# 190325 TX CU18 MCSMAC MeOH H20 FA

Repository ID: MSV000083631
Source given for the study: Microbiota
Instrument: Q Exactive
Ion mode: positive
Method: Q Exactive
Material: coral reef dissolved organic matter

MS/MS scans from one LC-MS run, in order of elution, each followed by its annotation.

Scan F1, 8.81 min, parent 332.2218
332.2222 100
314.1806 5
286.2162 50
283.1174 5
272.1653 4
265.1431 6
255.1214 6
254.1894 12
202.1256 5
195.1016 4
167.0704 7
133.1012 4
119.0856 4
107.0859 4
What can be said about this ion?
Ion formula C20H30NO3+; adduct and structure open.
Assigned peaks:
  107.0859 C8H11+
  119.0856 C9H11+
  133.1012 C10H13+ (C10H17NO3 lost)
  167.0704 C9H11O3+ (C11H19N lost)
  195.1016 C11H15O3+ (C9H15N lost)
  272.1653 C17H22NO2+ (C3H8O lost)
  286.2162 C19H28NO+ (CH2O2 lost)
  332.2222 C20H30NO3+ precursor

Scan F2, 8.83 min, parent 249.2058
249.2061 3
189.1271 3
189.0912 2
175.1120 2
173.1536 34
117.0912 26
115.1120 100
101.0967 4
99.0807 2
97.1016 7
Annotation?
Ion C13H29O4+, likely [M+H]+ of C13H28O4; structure open. Class: Organooxygen compounds.
Assigned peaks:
  97.1016 C7H13+ (C6H16O4 lost)
  115.1120 C7H15O+ (C6H14O3 lost)
  117.0912 C6H13O2+ (C7H16O2 lost)
  173.1536 C10H21O2+ (C3H8O2 lost)
  249.2061 C13H29O4+ precursor

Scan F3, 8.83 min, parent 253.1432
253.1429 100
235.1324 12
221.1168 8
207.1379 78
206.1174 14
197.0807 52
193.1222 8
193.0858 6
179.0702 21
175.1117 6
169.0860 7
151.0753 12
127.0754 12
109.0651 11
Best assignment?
Ion C14H21O4+, likely [M+H]+ of C14H20O4; structure open.
Assigned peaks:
  109.0651 C7H9O+ (C7H12O3 lost)
  127.0754 C7H11O2+ (C7H10O2 lost)
  151.0753 C9H11O2+ (C5H10O2 lost)
  169.0860 C9H13O3+ (C5H8O lost)
  175.1117 C12H15O+ (C2H6O3 lost)
  179.0702 C10H11O3+ (C4H10O lost)
  193.0858 C11H13O3+ (C3H8O lost)
  193.1222 C12H17O2+ (C2H4O2 lost)
  197.0807 C10H13O4+ (C4H8 lost)
  207.1379 C13H19O2+ (CH2O2 lost)
  221.1168 C13H17O3+ (CH4O lost)
  253.1429 C14H21O4+ precursor

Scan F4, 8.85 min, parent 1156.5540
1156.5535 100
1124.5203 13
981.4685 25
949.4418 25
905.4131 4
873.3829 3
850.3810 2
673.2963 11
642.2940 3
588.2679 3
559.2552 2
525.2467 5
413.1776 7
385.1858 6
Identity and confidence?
No annotation.

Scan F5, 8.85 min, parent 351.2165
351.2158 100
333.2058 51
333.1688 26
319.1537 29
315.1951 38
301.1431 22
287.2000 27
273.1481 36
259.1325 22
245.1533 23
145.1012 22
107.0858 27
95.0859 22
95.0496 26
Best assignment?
Ion formula C20H31O5+; adduct and structure open.
Assigned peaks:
  95.0496 C6H7O+
  95.0859 C7H11+
  107.0858 C8H11+
  145.1012 C11H13+
  245.1533 C16H21O2+ (C4H10O3 lost)
  333.2058 C20H29O4+ (H2O lost)
  351.2158 C20H31O5+ precursor

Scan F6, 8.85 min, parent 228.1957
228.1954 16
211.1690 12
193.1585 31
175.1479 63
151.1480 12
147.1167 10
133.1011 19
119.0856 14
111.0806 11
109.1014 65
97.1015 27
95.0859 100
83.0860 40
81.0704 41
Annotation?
Ion formula C13H26NO2+; adduct and structure open. Class: Fatty Acyls.
Assigned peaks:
  81.0704 C6H9+ (C7H17NO2 lost)
  83.0860 C6H11+ (C7H15NO2 lost)
  95.0859 C7H11+ (C6H15NO2 lost)
  97.1015 C7H13+ (C6H13NO2 lost)
  109.1014 C8H13+ (C5H13NO2 lost)
  111.0806 C7H11O+ (C6H15NO lost)
  119.0856 C9H11+ (C4H15NO2 lost)
  133.1011 C10H13+ (C3H13NO2 lost)
  147.1167 C11H15+ (C2H11NO2 lost)
  151.1480 C11H19+ (C2H7NO2 lost)
  175.1479 C13H19+ (2 H2O + NH3 lost)
  193.1585 C13H21O+ (H2O + NH3 lost)
  211.1690 C13H23O2+ (NH3 lost)
  228.1954 C13H26NO2+ precursor

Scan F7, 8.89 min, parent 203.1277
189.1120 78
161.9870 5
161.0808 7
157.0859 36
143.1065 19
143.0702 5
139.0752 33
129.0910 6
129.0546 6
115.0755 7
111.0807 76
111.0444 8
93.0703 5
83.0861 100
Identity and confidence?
Ion C10H19O4+, likely [M+H]+ of C10H18O4; structure open. Class: Fatty Acyls.
Chance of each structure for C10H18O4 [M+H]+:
  8-ethoxy-8-oxooctanoic acid, CCOC(=O)CCCCCCC(=O)O: 0.18
  Dimethyl suberate, COC(=O)CCCCCCC(=O)OC: 0.13
  Sebacic acid, O=C(O)CCCCCCCCC(=O)O: 0.09
  COC(=O)CCCCCCCC(=O)O: 0.08
  none of these: 0.52
Assigned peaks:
  83.0861 C6H11+ (C4H8O4 lost)
  93.0703 C7H9+ (C3H10O4 lost)
  111.0444 C6H7O2+ (C4H12O2 lost)
  111.0807 C7H11O+ (C3H8O3 lost)
  115.0755 C6H11O2+ (C4H8O2 lost)
  129.0546 C6H9O3+ (C4H10O lost)
  129.0910 C7H13O2+ (C3H6O2 lost)
  139.0752 C8H11O2+ (C2H8O2 lost)
  143.0702 C7H11O3+ (C3H8O lost)
  143.1065 C8H15O2+ (C2H4O2 lost)
  157.0859 C8H13O3+ (C2H6O lost)
  161.0808 C7H13O4+ (C3H6 lost)
  189.1120 C9H17O4+ (CH2 lost)

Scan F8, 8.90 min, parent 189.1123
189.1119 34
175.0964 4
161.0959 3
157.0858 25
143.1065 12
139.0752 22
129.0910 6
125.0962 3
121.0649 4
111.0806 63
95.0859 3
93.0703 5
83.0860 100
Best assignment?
Ion formula C9H17O4+; adduct and structure open. Possibly an in-source product of F7.
Assigned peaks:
  83.0860 C6H11+ (C3H6O4 lost)
  93.0703 C7H9+ (C2H8O4 lost)
  111.0806 C7H11O+ (C2H6O3 lost)
  129.0910 C7H13O2+ (C2H4O2 lost)
  139.0752 C8H11O2+ (CH6O2 lost)
  143.1065 C8H15O2+ (CH2O2 lost)
  157.0858 C8H13O3+ (CH4O lost)
  189.1119 C9H17O4+ precursor

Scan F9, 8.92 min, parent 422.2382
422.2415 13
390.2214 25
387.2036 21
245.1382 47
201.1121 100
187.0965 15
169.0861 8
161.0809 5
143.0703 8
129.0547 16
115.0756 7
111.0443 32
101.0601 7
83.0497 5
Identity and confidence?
Ion C19H36NO9+, likely [M+NH4]+ of C19H32O9; structure open.
Assigned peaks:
  83.0497 C5H7O+
  101.0601 C5H9O2+
  111.0443 C6H7O2+
  115.0756 C6H11O2+
  129.0547 C6H9O3+
  143.0703 C7H11O3+
  161.0809 C7H13O4+
  169.0861 C9H13O3+
  187.0965 C9H15O4+
  201.1121 C10H17O4+
  245.1382 C12H21O5+ (C7H15NO4 lost)
  422.2415 C19H36NO9+ precursor

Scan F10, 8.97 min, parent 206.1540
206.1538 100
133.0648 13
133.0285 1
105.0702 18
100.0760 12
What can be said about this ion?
Ion C13H20NO+, likely [M+H]+ of C13H19NO; structure open. Class: Benzene and substituted derivatives.
Assigned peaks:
  100.0760 C5H10NO+ (C8H10 lost)
  105.0702 C8H9+ (C5H11NO lost)
  133.0648 C9H9O+ (C4H11N lost)
  206.1538 C13H20NO+ precursor

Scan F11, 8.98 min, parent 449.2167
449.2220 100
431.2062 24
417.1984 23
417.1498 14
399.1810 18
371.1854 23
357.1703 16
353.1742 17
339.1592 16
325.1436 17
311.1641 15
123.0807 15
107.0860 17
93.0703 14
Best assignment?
Ion formula C24H33O8+; adduct and structure open.
Assigned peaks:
  93.0703 C7H9+
  107.0860 C8H11+
  123.0807 C8H11O+
  311.1641 C20H23O3+ (C4H10O5 lost)
  339.1592 C21H23O4+ (C3H10O4 lost)
  357.1703 C21H25O5+ (C3H8O3 lost)
  371.1854 C22H27O5+ (C2H6O3 lost)
  399.1810 C23H27O6+ (CH6O2 lost)
  431.2062 C24H31O7+ (H2O lost)
  449.2220 C24H33O8+ precursor

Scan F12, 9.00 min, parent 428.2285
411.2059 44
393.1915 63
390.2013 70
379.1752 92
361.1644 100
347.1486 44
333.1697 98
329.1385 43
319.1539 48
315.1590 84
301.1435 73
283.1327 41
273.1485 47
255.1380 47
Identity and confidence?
Ion C21H34NO8+, likely [M+NH4]+ of C21H30O8; structure open.
Assigned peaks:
  283.1327 C18H19O3+ (C3H15NO5 lost)
  301.1435 C18H21O4+ (C3H13NO4 lost)
  315.1590 C19H23O4+ (C2H11NO4 lost)
  319.1539 C18H23O5+ (C3H11NO3 lost)
  329.1385 C19H21O5+ (C2H13NO3 lost)
  333.1697 C19H25O5+ (C2H9NO3 lost)
  361.1644 C20H25O6+ (CH9NO2 lost)
  379.1752 C20H27O7+ (CH7NO lost)
  393.1915 C21H29O7+ (H2O + NH3 lost)

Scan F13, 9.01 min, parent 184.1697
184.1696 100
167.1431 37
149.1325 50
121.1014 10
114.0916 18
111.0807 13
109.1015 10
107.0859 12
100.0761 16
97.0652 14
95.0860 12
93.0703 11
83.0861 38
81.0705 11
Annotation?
Ion formula C11H22NO+; adduct and structure open.
Assigned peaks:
  81.0705 C6H9+ (C5H13NO lost)
  83.0861 C6H11+ (C5H11NO lost)
  93.0703 C7H9+ (C4H13NO lost)
  95.0860 C7H11+ (C4H11NO lost)
  97.0652 C6H9O+ (C5H13N lost)
  100.0761 C5H10NO+ (C6H12 lost)
  107.0859 C8H11+ (C3H11NO lost)
  109.1015 C8H13+ (C3H9NO lost)
  111.0807 C7H11O+ (C4H11N lost)
  114.0916 C6H12NO+ (C5H10 lost)
  121.1014 C9H13+ (C2H9NO lost)
  149.1325 C11H17+ (H2O + NH3 lost)
  167.1431 C11H19O+ (NH3 lost)
  184.1696 C11H22NO+ precursor

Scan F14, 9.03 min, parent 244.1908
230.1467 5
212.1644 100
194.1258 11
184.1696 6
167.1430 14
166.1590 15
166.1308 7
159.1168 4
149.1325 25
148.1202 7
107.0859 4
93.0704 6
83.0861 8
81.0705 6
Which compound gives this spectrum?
Ion C13H26NO3+, likely [M+H]+ of C13H25NO3; structure open. Class: Fatty Acyls.
Assigned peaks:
  81.0705 C6H9+ (C7H17NO3 lost)
  83.0861 C6H11+ (C7H15NO3 lost)
  93.0704 C7H9+ (C6H17NO3 lost)
  107.0859 C8H11+ (C5H15NO3 lost)
  149.1325 C11H17+ (C2H9NO3 lost)
  159.1168 C12H15+ (CH11NO3 lost)
  166.1590 C11H20N+ (C2H6O3 lost)
  167.1430 C11H19O+ (C2H7NO2 lost)
  184.1696 C11H22NO+ (C2H4O2 lost)
  212.1644 C12H22NO2+ (CH4O lost)

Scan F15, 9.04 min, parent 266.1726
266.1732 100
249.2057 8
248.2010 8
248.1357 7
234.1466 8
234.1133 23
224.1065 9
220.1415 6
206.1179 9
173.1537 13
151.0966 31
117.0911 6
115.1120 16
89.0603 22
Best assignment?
Ion C13H25NNaO3+, likely [M+Na]+ of C13H25NO3; structure open. Class: Fatty Acyls. Another ion of the same compound would help confirm this.
Assigned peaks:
  115.1120 C7H15O+ (C6H10NNaO2 lost)
  117.0911 C6H13O2+ (C7H12NNaO lost)
  173.1537 C10H21O2+ (C3H4NNaO lost)
  234.1466 C12H21NNaO2+ (CH4O lost)
  266.1732 C13H25NNaO3+ precursor

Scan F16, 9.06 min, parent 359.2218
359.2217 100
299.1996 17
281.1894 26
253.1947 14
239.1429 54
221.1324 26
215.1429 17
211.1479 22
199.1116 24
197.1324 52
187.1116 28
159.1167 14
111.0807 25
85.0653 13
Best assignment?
Ion formula C22H31O4+; adduct and structure open.
Assigned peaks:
  85.0653 C5H9O+
  111.0807 C7H11O+
  159.1167 C12H15+
  187.1116 C13H15O+ (C9H16O3 lost)
  197.1324 C15H17+ (C7H14O4 lost)
  199.1116 C14H15O+ (C8H16O3 lost)
  211.1479 C16H19+ (C6H12O4 lost)
  215.1429 C15H19O+ (C7H12O3 lost)
  239.1429 C17H19O+ (C5H12O3 lost)
  253.1947 C19H25+ (C3H6O4 lost)
  359.2217 C22H31O4+ precursor

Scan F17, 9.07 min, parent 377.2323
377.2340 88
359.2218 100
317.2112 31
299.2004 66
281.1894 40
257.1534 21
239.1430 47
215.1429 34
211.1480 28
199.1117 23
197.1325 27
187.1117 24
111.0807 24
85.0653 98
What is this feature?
Ion formula C22H33O5+; adduct and structure open.
Assigned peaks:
  85.0653 C5H9O+
  111.0807 C7H11O+
  187.1117 C13H15O+ (C9H18O4 lost)
  197.1325 C15H17+ (C7H16O5 lost)
  199.1117 C14H15O+ (C8H18O4 lost)
  211.1480 C16H19+ (C6H14O5 lost)
  215.1429 C15H19O+ (C7H14O4 lost)
  257.1534 C17H21O2+ (C5H12O3 lost)
  299.2004 C20H27O2+ (C2H6O3 lost)
  317.2112 C20H29O3+ (C2H4O2 lost)
  359.2218 C22H31O4+ (H2O lost)
  377.2340 C22H33O5+ precursor

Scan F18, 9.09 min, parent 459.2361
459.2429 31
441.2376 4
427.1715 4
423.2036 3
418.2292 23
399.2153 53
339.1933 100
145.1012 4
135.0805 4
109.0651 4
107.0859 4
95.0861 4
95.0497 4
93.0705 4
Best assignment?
Ion C24H36NaO7+, likely [M+Na]+ of C24H36O7; structure open.
Chance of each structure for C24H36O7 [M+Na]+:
  C=C1CC2OC3C4C(CC(C)C(OC(C)=O)C24)C(C)COC3(C)C(OC(C)=O)CC1O: 0.08
  CC(=O)OC1(C)CCC(=O)C(C)=CC2OC1C1C(C(C)C)C(O)CC(C)(OC(C)=O)C21 (in silico): 0.03
  hirsutalin K, C=C1CC2(O)OC(C3C(C(C)C)CCC(C)(OC(C)=O)C32)C(C)(OC(C)=O)CCC1=O: 0.03
  none of these: 0.86
Assigned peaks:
  107.0859 C8H11+
  339.1933 C20H28NaO3+ (C4H8O4 lost)
  399.2153 C22H32NaO5+ (C2H4O2 lost)

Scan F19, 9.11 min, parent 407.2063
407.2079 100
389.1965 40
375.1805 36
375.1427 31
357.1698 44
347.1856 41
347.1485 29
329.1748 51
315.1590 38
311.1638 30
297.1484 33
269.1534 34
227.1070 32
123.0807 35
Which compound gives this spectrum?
Ion C22H31O7+, likely [M+H]+ of C22H30O7; structure open. Class: Prenol lipids.
Assigned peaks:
  123.0807 C8H11O+
  227.1070 C15H15O2+ (C7H16O5 lost)
  269.1534 C18H21O2+ (C4H10O5 lost)
  297.1484 C19H21O3+ (C3H10O4 lost)
  315.1590 C19H23O4+ (C3H8O3 lost)
  329.1748 C20H25O4+ (C2H6O3 lost)
  347.1856 C20H27O5+ (C2H4O2 lost)
  357.1698 C21H25O5+ (CH6O2 lost)
  375.1805 C21H27O6+ (CH4O lost)
  389.1965 C22H29O6+ (H2O lost)
  407.2079 C22H31O7+ precursor

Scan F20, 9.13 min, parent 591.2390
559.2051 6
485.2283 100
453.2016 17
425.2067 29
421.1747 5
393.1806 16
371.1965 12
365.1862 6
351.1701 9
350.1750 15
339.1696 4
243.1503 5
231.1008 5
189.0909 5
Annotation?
Unassigned.

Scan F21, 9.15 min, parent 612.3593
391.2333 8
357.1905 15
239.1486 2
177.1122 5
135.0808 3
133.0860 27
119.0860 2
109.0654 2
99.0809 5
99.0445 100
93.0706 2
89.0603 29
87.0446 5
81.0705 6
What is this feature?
Ion C28H54NO13+, likely [M+NH4]+ of C28H50O13; structure open.
Assigned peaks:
  81.0705 C6H9+
  87.0446 C4H7O2+
  89.0603 C4H9O2+
  99.0445 C5H7O2+
  99.0809 C6H11O+
  133.0860 C6H13O3+
  177.1122 C8H17O4+
  391.2333 C19H35O8+

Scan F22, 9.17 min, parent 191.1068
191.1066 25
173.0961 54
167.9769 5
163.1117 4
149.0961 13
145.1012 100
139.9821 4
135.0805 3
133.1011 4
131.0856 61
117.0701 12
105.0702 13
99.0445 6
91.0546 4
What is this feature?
Ion formula C12H15O2+; adduct and structure open.
Assigned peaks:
  91.0546 C7H7+ (C5H8O2 lost)
  99.0445 C5H7O2+ (C7H8 lost)
  105.0702 C8H9+ (C4H6O2 lost)
  117.0701 C9H9+ (C3H6O2 lost)
  131.0856 C10H11+ (C2H4O2 lost)
  145.1012 C11H13+ (CH2O2 lost)
  149.0961 C10H13O+ (C2H2O lost)
  163.1117 C11H15O+ (CO lost)
  173.0961 C12H13O+ (H2O lost)
  191.1066 C12H15O2+ precursor

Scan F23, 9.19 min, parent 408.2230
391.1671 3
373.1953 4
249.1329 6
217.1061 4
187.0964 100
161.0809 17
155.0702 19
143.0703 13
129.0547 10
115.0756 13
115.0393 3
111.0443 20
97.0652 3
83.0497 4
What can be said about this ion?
Ion C18H34NO9+, likely [M+NH4]+ of C18H30O9; structure open. Class: Carboxylic acids and derivatives.
Chance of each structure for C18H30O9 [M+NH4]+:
  COC(=O)CCCCC(=O)OCCOCCOC(=O)CCCCC(=O)OC (in silico): 0.16
  CCCC(C(=O)OC)C(=O)OCCOCCOC(=O)C(CCC)C(=O)OC: 0.05
  COC(=O)C(C(=O)OCCOCCOC(=O)C(C(=O)OC)C(C)C)C(C)C: 0.05
  none of these: 0.74
Assigned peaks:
  83.0497 C5H7O+
  111.0443 C6H7O2+
  115.0756 C6H11O2+
  129.0547 C6H9O3+
  143.0703 C7H11O3+
  155.0702 C8H11O3+
  161.0809 C7H13O4+
  187.0964 C9H15O4+
  249.1329 C11H21O6+ (C7H13NO3 lost)

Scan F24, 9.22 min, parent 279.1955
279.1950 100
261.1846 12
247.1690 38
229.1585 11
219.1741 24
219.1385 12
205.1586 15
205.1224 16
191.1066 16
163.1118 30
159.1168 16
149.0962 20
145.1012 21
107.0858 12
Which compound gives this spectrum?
Ion formula C17H27O3+; adduct and structure open.
Assigned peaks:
  107.0858 C8H11+ (C9H16O3 lost)
  145.1012 C11H13+ (C6H14O3 lost)
  149.0962 C10H13O+ (C7H14O2 lost)
  159.1168 C12H15+ (C5H12O3 lost)
  163.1118 C11H15O+ (C6H12O2 lost)
  191.1066 C12H15O2+ (C5H12O lost)
  205.1224 C13H17O2+ (C4H10O lost)
  205.1586 C14H21O+ (C3H6O2 lost)
  219.1385 C14H19O2+ (C3H8O lost)
  219.1741 C15H23O+ (C2H4O2 lost)
  229.1585 C16H21O+ (CH6O2 lost)
  247.1690 C16H23O2+ (CH4O lost)
  261.1846 C17H25O2+ (H2O lost)
  279.1950 C17H27O3+ precursor

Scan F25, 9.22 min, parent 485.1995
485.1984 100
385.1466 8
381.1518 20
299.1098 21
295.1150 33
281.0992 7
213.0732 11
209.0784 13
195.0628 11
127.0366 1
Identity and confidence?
Ion C21H34NaO11+, likely [M+Na]+ of C21H34O11; structure open. Class: Carboxylic acids and derivatives.
Chance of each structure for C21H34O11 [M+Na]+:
  COC(=O)CC(C)OC(=O)CC(C)OC(=O)CC(C)OC(=O)CC(C)OC(=O)CC(C)O (in silico): 0.23
  none of these: 0.77
Assigned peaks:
  195.0628 C8H12NaO4+
  209.0784 C9H14NaO4+
  213.0732 C8H14NaO5+
  295.1150 C13H20NaO6+ (C8H14O5 lost)
  381.1518 C17H26NaO8+ (C4H8O3 lost)
  385.1466 C16H26NaO9+ (C5H8O2 lost)
  485.1984 C21H34NaO11+ precursor

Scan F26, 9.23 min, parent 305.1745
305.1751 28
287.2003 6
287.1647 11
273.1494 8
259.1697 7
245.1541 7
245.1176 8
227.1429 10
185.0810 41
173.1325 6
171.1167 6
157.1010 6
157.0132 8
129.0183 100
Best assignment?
Ion formula C18H25O4+; adduct and structure open.
Assigned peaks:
  129.0183 C5H5O4+ (C13H20 lost)
  157.1010 C12H13+ (C6H12O4 lost)
  171.1167 C13H15+ (C5H10O4 lost)
  173.1325 C13H17+ (C5H8O4 lost)
  185.0810 C9H13O4+ (C9H12 lost)
  227.1429 C16H19O+ (C2H6O3 lost)
  245.1176 C15H17O3+ (C3H8O lost)
  245.1541 C16H21O2+ (C2H4O2 lost)
  259.1697 C17H23O2+ (CH2O2 lost)
  273.1494 C17H21O3+ (CH4O lost)
  287.1647 C18H23O3+ (H2O lost)
  305.1751 C18H25O4+ precursor

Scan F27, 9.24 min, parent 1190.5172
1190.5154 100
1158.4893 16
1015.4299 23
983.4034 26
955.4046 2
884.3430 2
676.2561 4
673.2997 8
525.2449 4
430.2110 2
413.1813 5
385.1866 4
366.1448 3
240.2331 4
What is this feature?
No confident match or formula.

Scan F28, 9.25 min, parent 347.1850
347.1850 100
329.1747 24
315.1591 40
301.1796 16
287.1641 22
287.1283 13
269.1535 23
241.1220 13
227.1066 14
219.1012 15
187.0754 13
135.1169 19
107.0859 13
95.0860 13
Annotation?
Ion formula C20H27O5+; adduct and structure open.
Assigned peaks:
  95.0860 C7H11+
  107.0859 C8H11+
  135.1169 C10H15+
  187.0754 C12H11O2+ (C8H16O3 lost)
  219.1012 C13H15O3+ (C7H12O2 lost)
  227.1066 C15H15O2+ (C5H12O3 lost)
  241.1220 C16H17O2+ (C4H10O3 lost)
  269.1535 C18H21O2+ (C2H6O3 lost)
  287.1283 C17H19O4+ (C3H8O lost)
  287.1641 C18H23O3+ (C2H4O2 lost)
  301.1796 C19H25O3+ (CH2O2 lost)
  315.1591 C19H23O4+ (CH4O lost)
  329.1747 C20H25O4+ (H2O lost)
  347.1850 C20H27O5+ precursor

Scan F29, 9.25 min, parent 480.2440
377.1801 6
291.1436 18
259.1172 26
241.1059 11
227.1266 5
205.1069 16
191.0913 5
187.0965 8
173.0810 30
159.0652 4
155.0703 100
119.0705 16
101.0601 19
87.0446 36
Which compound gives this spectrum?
Ion C21H38NO11+, likely [M+NH4]+ of C21H34O11; structure open. Class: Carboxylic acids and derivatives.
Chance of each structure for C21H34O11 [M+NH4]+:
  COC(=O)CC(C)OC(=O)CC(C)OC(=O)CC(C)OC(=O)CC(C)OC(=O)CC(C)O (in silico): 0.18
  none of these: 0.82
Assigned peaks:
  87.0446 C4H7O2+
  101.0601 C5H9O2+
  119.0705 C5H11O3+
  155.0703 C8H11O3+
  159.0652 C7H11O4+
  173.0810 C8H13O4+
  187.0965 C9H15O4+
  191.0913 C8H15O5+
  205.1069 C9H17O5+
  291.1436 C13H23O7+ (C8H15NO4 lost)

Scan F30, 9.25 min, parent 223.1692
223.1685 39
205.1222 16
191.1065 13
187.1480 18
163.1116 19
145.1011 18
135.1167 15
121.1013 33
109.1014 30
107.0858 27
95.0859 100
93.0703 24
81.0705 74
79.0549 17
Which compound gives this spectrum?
Ion formula C14H23O2+; adduct and structure open.
Assigned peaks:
  79.0549 C6H7+ (C8H16O2 lost)
  81.0705 C6H9+ (C8H14O2 lost)
  93.0703 C7H9+ (C7H14O2 lost)
  95.0859 C7H11+ (C7H12O2 lost)
  107.0858 C8H11+ (C6H12O2 lost)
  109.1014 C8H13+ (C6H10O2 lost)
  121.1013 C9H13+ (C5H10O2 lost)
  135.1167 C10H15+ (C4H8O2 lost)
  145.1011 C11H13+ (C3H10O2 lost)
  163.1116 C11H15O+ (C3H8O lost)
  187.1480 C14H19+ (2 H2O lost)
  223.1685 C14H23O2+ precursor

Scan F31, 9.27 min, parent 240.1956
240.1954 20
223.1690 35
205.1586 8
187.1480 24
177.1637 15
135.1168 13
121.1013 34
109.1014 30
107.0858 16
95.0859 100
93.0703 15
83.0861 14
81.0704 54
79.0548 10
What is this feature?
Ion formula C14H26NO2+; adduct and structure open.
Assigned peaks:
  79.0548 C6H7+ (C8H19NO2 lost)
  81.0704 C6H9+ (C8H17NO2 lost)
  83.0861 C6H11+ (C8H15NO2 lost)
  93.0703 C7H9+ (C7H17NO2 lost)
  95.0859 C7H11+ (C7H15NO2 lost)
  107.0858 C8H11+ (C6H15NO2 lost)
  109.1014 C8H13+ (C6H13NO2 lost)
  121.1013 C9H13+ (C5H13NO2 lost)
  135.1168 C10H15+ (C4H11NO2 lost)
  177.1637 C13H21+ (CH5NO2 lost)
  187.1480 C14H19+ (2 H2O + NH3 lost)
  205.1586 C14H21O+ (H2O + NH3 lost)
  223.1690 C14H23O2+ (NH3 lost)
  240.1954 C14H26NO2+ precursor

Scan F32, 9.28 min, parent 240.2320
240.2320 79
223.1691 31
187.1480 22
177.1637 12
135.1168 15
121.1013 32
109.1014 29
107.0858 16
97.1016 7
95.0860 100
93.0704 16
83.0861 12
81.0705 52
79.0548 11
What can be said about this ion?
Ion formula C15H30NO+; adduct and structure open.
Assigned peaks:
  79.0548 C6H7+ (C9H23NO lost)
  81.0705 C6H9+ (C9H21NO lost)
  83.0861 C6H11+ (C9H19NO lost)
  93.0704 C7H9+ (C8H21NO lost)
  95.0860 C7H11+ (C8H19NO lost)
  97.1016 C7H13+ (C8H17NO lost)
  107.0858 C8H11+ (C7H19NO lost)
  109.1014 C8H13+ (C7H17NO lost)
  121.1013 C9H13+ (C6H17NO lost)
  177.1637 C13H21+ (C2H9NO lost)
  240.2320 C15H30NO+ precursor

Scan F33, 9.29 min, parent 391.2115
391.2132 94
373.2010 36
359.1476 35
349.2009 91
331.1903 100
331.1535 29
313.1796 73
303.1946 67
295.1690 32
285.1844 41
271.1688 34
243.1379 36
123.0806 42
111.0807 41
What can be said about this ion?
Ion C22H31O6+, likely [M+H]+ of C22H30O6; structure open.
Assigned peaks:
  111.0807 C7H11O+
  123.0806 C8H11O+
  243.1379 C16H19O2+ (C6H12O4 lost)
  295.1690 C20H23O2+ (C2H8O4 lost)
  313.1796 C20H25O3+ (C2H6O3 lost)
  331.1903 C20H27O4+ (C2H4O2 lost)
  349.2009 C20H29O5+ (C2H2O lost)
  373.2010 C22H29O5+ (H2O lost)
  391.2132 C22H31O6+ precursor
